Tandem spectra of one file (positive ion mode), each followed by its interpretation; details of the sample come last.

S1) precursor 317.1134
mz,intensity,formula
281.0920,18,C16H13N2O3+ (loss of 2 H2O)
299.1026,97,C16H15N2O4+ (loss of H2O)
317.1132,100,C16H17N2O5+ (precursor)
What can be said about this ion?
The ion is C16H17N2O5+. RT = 197 s

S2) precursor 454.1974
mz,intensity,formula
86.0970,6,C5H12N+
166.0863,6,C9H12NO2+
255.1121,5,
311.1027,55,C17H15N2O4+
312.1104,33,C17H16N2O4+•
329.1133,100,C17H17N2O5+
330.1212,79,C17H18N2O5+•
436.1865,9,C24H26N3O5+ (loss of H2O)
454.1973,68,C24H28N3O6+ (precursor)
Identity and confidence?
Ion C24H28N3O6+; neutral C24H27N3O6, RDBE 13; structure open. RT = 184 s

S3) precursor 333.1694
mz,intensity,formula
143.0856,34,C11H11+
145.1013,42,C11H13+
169.1011,50,C13H13+
183.1169,39,C14H15+
185.0963,31,C13H13O+
187.1118,100,C13H15O+
209.1326,39,C16H17+
211.1119,33,C15H15O+
237.1273,48,C17H17O+ (loss of C2H8O4)
255.1380,35,C17H19O2+ (loss of C2H6O3)
275.1278,53,C16H19O4+ (loss of C3H6O)
297.1484,37,C19H21O3+ (loss of 2 H2O)
315.1590,41,C19H23O4+ (loss of H2O)
333.1698,81,C19H25O5+ (precursor)
What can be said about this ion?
The ion is C19H25O5+. RT = 185 s

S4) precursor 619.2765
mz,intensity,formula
70.0660,4,C4H8N+
86.0969,6,C5H12N+
180.1018,25,C10H14NO2+
303.1719,5,C17H23N2O3+
309.0504,8,C16H9N2O5+
311.1028,55,C17H15N2O4+
329.1132,100,C17H17N2O5+
331.1651,5,C18H23N2O4+
476.1809,8,C26H26N3O6+
494.1913,23,C26H28N3O7+
619.2752,23,C33H39N4O8+ (precursor)
What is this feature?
Ion C33H39N4O8+, likely [M+H]+ of C33H38N4O8; structure open. Likely class: Tetrapyrroles and derivatives. RT = 212 s

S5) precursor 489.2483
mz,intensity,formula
329.1724,100,C18H26NaO4+
373.1622,63,C19H26NaO6+
489.2448,52,C25H38NaO8+ (precursor)
Best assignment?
Ion C25H38NaO8+, likely [M+Na]+ of C25H38O8; structure open. RT = 238 s.
Structure candidates for C25H38O8 [M+Na]+, most likely first: 24% CCC(C)(C)C(=O)OC1CC(C(=O)O)C=C2C=CC(C)C(CCC(O)CC(O)CC(=O)O)C21; 76% other

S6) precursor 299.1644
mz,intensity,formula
169.1008,14,C13H13+
171.1171,12,C13H15+
185.0960,33,C13H13O+
197.1325,13,C15H17+
199.1119,12,C14H15O+
213.1277,29,C15H17O+ (loss of C4H6O2)
221.1329,12,C17H17+ (loss of C2H6O3)
225.1024,15,
235.1476,12,C18H19+ (loss of CH2O2 + H2O)
239.1428,100,C17H19O+ (loss of C2H4O2)
263.1428,61,C19H19O+ (loss of 2 H2O)
281.0920,19,
281.1541,47,C19H21O2+ (loss of H2O)
299.1661,80,C19H23O3+ (precursor)
Which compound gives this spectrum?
The ion is C19H23O3+. RT = 197 s

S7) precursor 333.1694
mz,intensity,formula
145.1013,13,C11H13+
157.1014,18,C12H13+
183.1171,29,C14H15+
185.1328,14,C14H17+
199.1482,79,C15H19+
209.1327,21,C16H17+
231.1384,13,C15H19O2+
233.1325,17,C18H17+
245.1536,100,C16H21O2+ (loss of C3H4O3)
251.1430,23,C18H19O+ (loss of CH6O4)
269.1535,35,C18H21O2+ (loss of CH2O2 + H2O)
287.1641,12,C18H23O3+ (loss of CH2O2)
315.1593,24,C19H23O4+ (loss of H2O)
333.1694,23,C19H25O5+ (precursor)
Annotation?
The ion is C19H25O5+. RT = 239 s

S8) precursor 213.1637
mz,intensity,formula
69.0707,3,C5H9+
83.0861,2,C6H11+
105.0702,2,C8H9+
131.0858,6,C10H11+ (loss of C6H10)
142.0779,2,
143.0857,10,C11H11+ (loss of C5H10)
145.1014,3,C11H13+ (loss of C5H8)
157.1013,35,C12H13+ (loss of C4H8)
171.1170,25,C13H15+ (loss of C3H6)
185.1326,2,C14H17+ (loss of C2H4)
213.1639,100,C16H21+ (precursor)
Annotation?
The ion is C16H21+. RT = 237 s

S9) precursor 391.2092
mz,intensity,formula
57.0707,4,C4H9+
71.0864,3,C5H11+
124.0764,2,
139.0367,21,C5H8NaO3+
149.0234,22,C8H5O3+
257.1513,7,C15H22NaO2+
275.1623,7,C15H24NaO3+
301.1563,4,
329.2098,3,C19H30NaO3+ (loss of CH2O3)
331.1659,2,
355.1906,4,
373.1990,55,C20H30NaO5+ (loss of H2O)
391.2102,100,C20H32NaO6+ (precursor)
Which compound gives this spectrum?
Ion C20H32NaO6+, likely [M+Na]+ of C20H32O6; structure open. Likely class: Fatty Acyls. RT = 220 s

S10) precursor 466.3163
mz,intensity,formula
76.0403,26,C2H6NO2+
126.0226,13,
158.0820,20,C7H12NO3+
199.1485,17,C15H19+
209.1333,37,C16H17+
213.1651,16,C16H21+
227.1433,16,C16H19O+
319.2417,45,C24H31+
337.2534,74,C24H33O+
355.2646,17,C24H35O2+
412.2849,100,C26H38NO3+ (loss of 3 H2O)
430.0695,18,
430.2938,19,
448.0799,27,
What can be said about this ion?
Tentative: glycocholic acid (C26H43NO6, [M+H]+), OC1CCC2(C)C(C1)CC(O)C1C2CC(O)C2(C)C(C(C)CCC(=O)NCC(=O)O)CCC12, or a close isomer. Compound class: Steroids and steroid derivatives. RT = 235 s

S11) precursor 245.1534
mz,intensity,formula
143.0856,17,C11H11+
145.1013,10,C11H13+
155.0856,5,C12H11+ (loss of C4H10O2)
157.1012,15,C12H13+ (loss of C4H8O2)
189.0910,6,C12H13O2+ (loss of C4H8)
197.1326,9,C15H17+ (loss of CH4O2)
199.1482,100,C15H19+ (loss of CH2O2)
245.1536,76,C16H21O2+ (precursor)
Which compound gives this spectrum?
The ion is C16H21O2+. Possibly an in-source product of S7. RT = 239 s

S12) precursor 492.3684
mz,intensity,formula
70.0659,6,C4H8N+
72.0815,4,C4H10N+
86.0970,13,C5H12N+
120.0810,14,C8H10N+
128.0709,7,C6H10NO2+
180.1020,8,C10H14NO2+
474.3580,100,C29H48NO4+ (loss of H2O)
Best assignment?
Tentative composition C29H50NO5+. RT = 198 s

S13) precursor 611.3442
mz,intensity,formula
70.0658,10,C4H8N+
72.0816,6,C4H10N+
86.0970,21,C5H12N+
120.0813,6,C8H10N+
126.0916,7,C7H12NO+
180.1019,36,C10H14NO2+
285.1598,9,C17H21N2O2+
301.1550,28,C17H21N2O3+
329.1477,12,C15H23NO7+•
343.1658,32,C19H23N2O4+
344.1735,94,C19H24N2O4+•
468.2494,100,C26H34N3O5+
593.3337,41,C33H45N4O6+ (loss of H2O)
611.3436,7,C33H47N4O7+ (precursor)
What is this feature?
Ion C33H47N4O7+, likely [M+H]+ of C33H46N4O7; structure open. Likely class: Tetrapyrroles and derivatives. RT = 195 s

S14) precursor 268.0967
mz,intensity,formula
69.0923,5,
69.9718,5,
80.9235,5,
105.0705,37,C8H9+
108.0450,13,C6H6NO+
120.1545,5,
130.0863,6,
136.0396,23,C7H6NO2+
148.9883,5,
184.0764,8,C12H10NO+ (loss of C4H4O2)
188.0561,6,
208.0972,8,
268.0968,100,C16H14NO3+ (precursor)
What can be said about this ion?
Tentative composition C16H14NO3+. RT = 227 s

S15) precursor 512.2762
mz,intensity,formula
70.0658,14,C4H8N+
72.0815,5,C4H10N+
86.0971,18,C5H12N+
163.0758,5,C10H11O2+
177.0547,43,C10H9O3+
180.1020,7,C10H14NO2+
191.0704,100,C11H11O3+
229.1548,11,C11H21N2O3+
248.1282,71,C14H18NO3+
322.2131,5,C17H28N3O3+
512.2768,55,C28H38N3O6+ (precursor)
Identity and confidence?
The ion is C28H38N3O6+. RT = 187 s

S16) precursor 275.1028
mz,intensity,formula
94.0530,3,
122.0602,3,C7H8NO+
133.1013,3,C10H13+
150.0916,7,C9H12NO+
201.1023,3,C12H13N2O+ (loss of C2H2O3)
229.0974,11,C13H13N2O2+ (loss of CH2O2)
257.0922,64,C14H13N2O3+ (loss of H2O)
275.1026,100,C14H15N2O4+ (precursor)
Which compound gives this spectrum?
Tentative composition C14H15N2O4+. This ion alone may not settle the call. RT = 210 s

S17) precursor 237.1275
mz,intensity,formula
81.0704,9,C6H9+
95.0861,28,C7H11+
109.1015,20,
120.0809,6,
121.1013,8,C9H13+
123.1172,7,
137.1326,5,
167.0856,5,C13H11+ (loss of C4H6O)
181.1007,10,C14H13+ (loss of C3H4O)
195.1172,6,C15H15+ (loss of C2H2O)
209.1328,24,C16H17+ (loss of CO)
219.1171,14,C17H15+ (loss of H2O)
222.1040,4,C16H14O+•
237.1275,100,C17H17O+ (precursor)
Annotation?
Level 4: C17H17O+. RT = 186 s

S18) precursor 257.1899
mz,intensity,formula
81.0706,12,C6H9+
97.0652,16,C6H9O+
105.0705,12,C8H9+
141.0694,11,C11H9+
143.0852,11,C11H11+
157.1011,19,C12H13+
159.1170,46,C12H15+ (loss of C6H10O)
161.1327,14,C12H17+ (loss of C6H8O)
183.1169,14,C14H15+ (loss of C4H10O)
197.1327,29,C15H17+ (loss of C3H8O)
199.1484,34,C15H19+ (loss of C3H6O)
211.1480,11,C16H19+ (loss of C2H6O)
239.1796,50,C18H23+ (loss of H2O)
257.1900,100,C18H25O+ (precursor)
What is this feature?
The ion is C18H25O+. RT = 211 s

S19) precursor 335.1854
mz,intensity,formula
131.0857,71,C10H11+
143.0858,85,C11H11+
145.1013,66,C11H13+
157.1015,54,C12H13+
169.1014,69,C13H13+
173.0965,53,C12H13O+
187.1119,68,C13H15O+
195.1171,68,
197.1329,60,C15H17+
213.1277,87,C15H17O+
221.1327,59,C17H17+
239.1431,100,C17H19O+ (loss of C2H8O4)
257.1538,65,C17H21O2+ (loss of C2H6O3)
317.1035,82,
What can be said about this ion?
The ion is C19H27O5+. RT = 192 s

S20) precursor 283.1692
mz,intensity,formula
169.1012,5,C13H13+
181.1015,4,C14H13+
195.1169,6,C15H15+ (loss of C4H8O2)
197.1326,6,C15H17+ (loss of C4H6O2)
223.1482,100,C17H19+ (loss of C2H4O2)
237.1639,6,C18H21+ (loss of CH2O2)
247.1482,12,C19H19+ (loss of 2 H2O)
265.1591,9,C19H21O+ (loss of H2O)
283.1693,40,C19H23O2+ (precursor)
What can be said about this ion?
The ion is C19H23O2+. RT = 237 s

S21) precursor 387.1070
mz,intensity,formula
262.1096,5,
270.7826,5,
336.0630,6,
337.0717,16,C19H13O6+ (loss of CH6O2)
351.0866,100,C20H15O6+ (loss of 2 H2O)
369.0558,6,
369.0980,84,C20H17O7+ (loss of H2O)
369.2393,6,
Which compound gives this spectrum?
Ion C20H19O8+, likely [M+H]+ of C20H18O8; structure open. RT = 224 s.
Structure candidates for C20H18O8 [M+H]+, most likely first: 21% Diferulic acid, COc1cc(C=CC(=O)O)cc(-c2cc(C=CC(=O)O)cc(OC)c2O)c1O; 3% versicolorone, CC(=O)CCC(CO)c1c(O)cc2c(c1O)C(=O)c1c(O)cc(O)cc1C2=O; 3% CC(=O)CCCC(O)c1c(O)cc2c(c1O)C(=O)c1c(O)cc(O)cc1C2=O; 73% other

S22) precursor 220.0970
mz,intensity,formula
57.0707,12,C4H9+
70.0656,1,C4H8N+
80.0502,5,C5H6N+
85.0654,12,C5H9O+
95.0371,1,
108.0448,23,C6H6NO+
126.0554,1,C6H8NO2+ (loss of C6H6O)
136.0395,21,C7H6NO2+ (loss of C5H8O)
137.0245,1,C7H5O3+ (loss of C5H9N)
154.0492,2,C7H8NO3+ (loss of C5H6)
164.1068,2,C10H14NO+ (loss of C2O2)
192.1026,8,C11H14NO2+ (loss of CO)
220.0971,100,C12H14NO3+ (precursor)
What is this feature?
The ion is C12H14NO3+. RT = 200 s

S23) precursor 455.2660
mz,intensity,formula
70.0658,6,C4H8N+
83.0859,5,C6H11+
86.0970,8,C5H12N+
126.0915,6,C7H12NO+
135.0919,5,C8H11N2+
163.0860,7,C9H11N2O+
165.1025,16,C9H13N2O+
178.0862,5,C10H12NO2+
180.1022,5,C10H14NO2+
271.1439,12,C16H19N2O2+
288.1707,16,C16H22N3O2+
330.1175,5,
330.1810,100,C18H24N3O3+
455.2654,34,C25H35N4O4+ (precursor)
What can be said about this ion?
The ion is C25H35N4O4+. RT = 195 s

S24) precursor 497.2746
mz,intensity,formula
70.0659,15,C4H8N+
72.0815,11,C4H10N+
84.0815,6,C5H10N+
86.0970,25,C5H12N+
116.0709,6,C5H10NO2+
120.0811,15,C8H10N+
138.0528,7,C5H9NNaO2+
143.0814,4,C6H11N2O2+
180.1024,13,C10H14NO2+
188.0690,5,C9H11NNaO2+
251.1367,5,C11H20N2NaO3+
287.1366,32,
384.1901,50,C19H27N3NaO4+
497.2742,100,C25H38N4NaO5+ (precursor)
Identity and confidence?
Ion C25H38N4NaO5+, likely [M+Na]+ of C25H38N4O5; structure open. Likely class: Polypeptides. RT = 183 s.
Structure candidates for C25H38N4O5 [M+Na]+, most likely first: 7% CCC(C)C(NC(=O)C1CCCN1C(=O)C(Cc1ccccc1)NC(=O)C(N)C(C)C)C(=O)O (in silico); 6% CC(C)CC(NC(=O)C1CCCN1C(=O)C(Cc1ccccc1)NC(=O)C(N)C(C)C)C(=O)O (in silico); 87% other

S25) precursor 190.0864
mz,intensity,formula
55.0187,13,C3H3O+
120.0810,11,C8H10N+ (loss of C3H2O2)
130.0653,100,C9H8N+ (loss of C2H4O2)
172.0758,35,C11H10NO+ (loss of H2O)
190.0859,31,C11H12NO2+ (precursor)
What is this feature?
The ion is C11H12NO2+. Likely class: Indoles and derivatives. RT = 201 s

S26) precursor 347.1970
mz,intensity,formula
166.0863,3,C9H12NO2+
180.1026,3,C10H14NO2+
192.1022,4,C11H14NO2+
210.1127,8,C11H16NO3+
241.1339,3,C15H17N2O+
243.1494,21,C15H19N2O+
269.1645,4,C17H21N2O+ (loss of C2H6O3)
274.1681,2,
287.1755,45,C17H23N2O2+ (loss of C2H4O2)
301.1553,4,C17H21N2O3+ (loss of C2H6O)
311.0662,5,
329.0765,6,
329.1831,6,
347.1964,100,C19H27N2O4+ (precursor)
Which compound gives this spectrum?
Tentative composition C19H27N2O4+. RT = 225 s

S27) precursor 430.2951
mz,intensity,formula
76.0400,37,C2H6NO2+
158.0812,27,C7H12NO3+
159.1169,13,C12H15+
199.1483,19,C15H19+
209.1326,37,C16H17+
211.1480,12,C16H19+
213.1638,25,C16H21+
225.1639,10,C17H21+
227.1434,27,C16H19O+
227.1789,15,C17H23+
319.2421,45,C24H31+
337.2526,79,C24H33O+ (loss of C2H7NO3)
412.2845,100,C26H38NO3+ (loss of H2O)
430.2898,15,
What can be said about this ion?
The ion is C26H40NO4+. Likely class: Steroids and steroid derivatives. RT = 234 s

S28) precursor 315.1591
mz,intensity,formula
169.1013,17,C13H13+
183.1169,17,C14H15+
185.0963,29,C13H13O+
187.1118,25,C13H15O+
195.1170,20,C15H15+
209.1325,28,C16H17+
211.1118,26,C15H15O+
227.1431,100,C16H19O+ (loss of C3H4O3)
237.1274,74,C17H17O+ (loss of C2H6O3)
255.1379,25,C17H19O2+ (loss of C2H4O2)
279.1379,21,C19H19O2+ (loss of 2 H2O)
297.0509,20,
297.1485,61,C19H21O3+ (loss of H2O)
315.1594,32,C19H23O4+ (precursor)
What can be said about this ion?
The ion is C19H23O4+. RT = 185 s

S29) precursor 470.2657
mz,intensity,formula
55.0546,6,C4H7+
83.0862,13,C6H11+
126.0916,13,C7H12NO+
166.0863,17,C9H12NO2+
178.0866,5,C10H12NO2+
180.1020,10,C10H14NO2+
285.1595,6,C17H21N2O2+
344.1728,5,
345.1809,100,C19H25N2O4+
470.2653,84,C26H36N3O5+ (precursor)
What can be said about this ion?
The ion is C26H36N3O5+. Possibly formed in the source. RT = 193 s

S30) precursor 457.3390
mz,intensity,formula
70.0658,11,C4H8N+
72.0815,27,C4H10N+
84.0813,5,C5H10N+
86.0970,100,C5H12N+
116.0713,4,C5H10NO2+
120.0810,6,C8H10N+
180.1015,9,C10H14NO2+
185.1651,24,C10H21N2O+
199.1808,21,C11H23N2O+
213.1603,22,C11H21N2O2+
227.1756,19,C12H23N2O2+
231.1704,10,C11H23N2O3+
245.1859,18,C12H25N2O3+
Which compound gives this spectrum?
Ion C23H45N4O5+, likely [M+H]+ of C23H44N4O5; structure open. RT = 187 s

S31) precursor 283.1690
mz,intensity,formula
94.0530,6,
155.0852,5,C12H11+
169.1011,10,C13H13+
181.1013,8,C14H13+
195.1171,8,C15H15+ (loss of C4H8O2)
197.1329,13,C15H17+ (loss of C4H6O2)
221.1328,6,C17H17+ (loss of C2H6O2)
223.1118,5,C16H15O+ (loss of C3H8O)
223.1483,100,C17H19+ (loss of C2H4O2)
237.1641,12,C18H21+ (loss of CH2O2)
241.1591,4,C17H21O+ (loss of C2H2O)
247.1483,20,C19H19+ (loss of 2 H2O)
265.1583,18,C19H21O+ (loss of H2O)
283.1698,66,C19H23O2+ (precursor)
Annotation?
The ion is C19H23O2+. RT = 206 s

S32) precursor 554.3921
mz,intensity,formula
70.0659,61,C4H8N+
72.0815,6,C4H10N+
86.0970,52,C5H12N+
89.0602,6,
120.0810,6,C8H10N+
133.0862,5,
180.1022,10,C10H14NO2+
199.1808,23,C11H23N2O+
215.1392,100,C10H19N2O3+
227.1755,22,C12H23N2O2+
229.1547,9,C11H21N2O3+
328.2235,7,C16H30N3O4+
Annotation?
Ion C28H52N5O6+, likely [M+H]+ of C28H51N5O6; structure open. Likely class: Polypeptides. RT = 198 s

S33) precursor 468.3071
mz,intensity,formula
67.0551,3,
83.0610,3,C4H7N2+
95.0609,6,C5H7N2+
109.1015,5,
110.0716,58,C5H8N3+
112.0873,5,C5H10N3+
156.0769,35,C6H10N3O2+
344.1727,3,
422.3014,17,C23H40N3O4+ (loss of CH2O2)
468.3071,100,C24H42N3O6+ (precursor)
Identity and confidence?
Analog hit: *NC(Cc1cnc[nH]1)C(=O)O with * = one 13:1 alkyl chain | [M+H]+ | delta +132.0423 | +C5H8O4. Formula C24H41N3O6, [M+H]+. The scaffold is a hypothesis. RT = 197 s

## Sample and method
Organism or sample type: Homo sapiens
Acquired on: Q Exactive
This injection: method: C18 reverse phase, ESI positive, Q Exactive; extract: methanol-water (1:1); time: visit T2; clinical group: rheumatoid arthritis; treatment: anti-inflammatory diet; material: feces
Data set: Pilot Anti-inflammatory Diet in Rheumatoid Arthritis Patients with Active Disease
